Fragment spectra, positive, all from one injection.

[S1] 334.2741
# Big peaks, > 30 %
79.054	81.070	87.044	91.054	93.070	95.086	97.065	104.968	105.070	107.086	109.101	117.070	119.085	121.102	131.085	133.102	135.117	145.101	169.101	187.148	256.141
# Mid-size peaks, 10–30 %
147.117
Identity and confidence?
Fragment formulas: 187.148 C14H19+, 105.070 C8H9+, 97.065 C6H9O+, 95.086 C7H11+, 91.054 C7H7+, 81.070 C6H9+. Ion C21H36NO2+, likely [M+NH4]+ of C21H32O2; structure open. It comes off at 635 s.

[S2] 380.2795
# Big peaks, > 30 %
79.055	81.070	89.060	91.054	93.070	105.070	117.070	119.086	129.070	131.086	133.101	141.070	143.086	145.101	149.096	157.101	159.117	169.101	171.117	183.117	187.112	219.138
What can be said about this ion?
Level 3: related to the [M+H-H2O]+ ion of Prostaglandin E2 Ethanolamide, CCCCCC(O)C=CC1C(O)CC(=O)C1CC=CCCCC(=O)NCCO, with +H2 (+2.0157 Da). 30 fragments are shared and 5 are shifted. Ion formula C22H38NO4+. The link is tentative. It comes off at 639 s.

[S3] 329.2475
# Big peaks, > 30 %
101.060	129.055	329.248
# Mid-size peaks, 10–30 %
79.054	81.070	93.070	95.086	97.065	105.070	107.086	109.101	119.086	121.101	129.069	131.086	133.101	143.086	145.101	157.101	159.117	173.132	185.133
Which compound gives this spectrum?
Peaks explained: 159.117 C12H15+, 101.060 C5H9O2+. The ion is C22H33O2+. It comes off at 646 s.

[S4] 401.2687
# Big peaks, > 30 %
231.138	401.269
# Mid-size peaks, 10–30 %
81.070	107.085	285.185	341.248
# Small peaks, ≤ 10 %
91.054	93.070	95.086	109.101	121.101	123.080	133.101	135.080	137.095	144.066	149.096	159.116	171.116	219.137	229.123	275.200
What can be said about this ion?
The ion is C25H37O4+. It comes off at 649 s.

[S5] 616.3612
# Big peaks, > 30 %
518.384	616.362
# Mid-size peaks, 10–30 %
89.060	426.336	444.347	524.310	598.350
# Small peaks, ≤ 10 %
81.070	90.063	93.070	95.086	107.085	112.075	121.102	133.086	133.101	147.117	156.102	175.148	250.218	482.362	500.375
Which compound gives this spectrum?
Formula C31H54NO9P ([M+H]+), rings plus double bonds: 6. No structure assigned. It comes off at 652 s.

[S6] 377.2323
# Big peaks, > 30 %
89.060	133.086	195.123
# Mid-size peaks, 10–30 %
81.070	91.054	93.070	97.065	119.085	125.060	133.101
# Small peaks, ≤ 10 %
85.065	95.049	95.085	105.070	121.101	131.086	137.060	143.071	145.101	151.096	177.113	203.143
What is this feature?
The ion is C22H33O5+. It comes off at 656 s.

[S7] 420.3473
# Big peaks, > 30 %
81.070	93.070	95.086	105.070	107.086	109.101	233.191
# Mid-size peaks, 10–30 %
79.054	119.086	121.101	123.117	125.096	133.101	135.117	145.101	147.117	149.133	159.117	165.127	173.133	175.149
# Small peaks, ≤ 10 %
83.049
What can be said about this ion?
The ion is C26H46NO3+. It comes off at 671 s.

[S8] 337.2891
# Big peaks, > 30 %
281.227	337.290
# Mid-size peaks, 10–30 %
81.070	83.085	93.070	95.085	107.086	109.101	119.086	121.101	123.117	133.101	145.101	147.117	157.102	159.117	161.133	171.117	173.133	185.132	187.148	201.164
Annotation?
Assigned ions: 281.227 C21H29+, 107.086 C8H11+. Best ion formula, uncertain: C25H37+. It comes off at 671 s.

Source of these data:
Source given for the study: Ocean Environmental Samples
MS platform: Q Exactive
Run details: method: Q Exactive
Data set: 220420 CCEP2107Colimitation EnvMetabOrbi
Tags: Ocean
MassIVE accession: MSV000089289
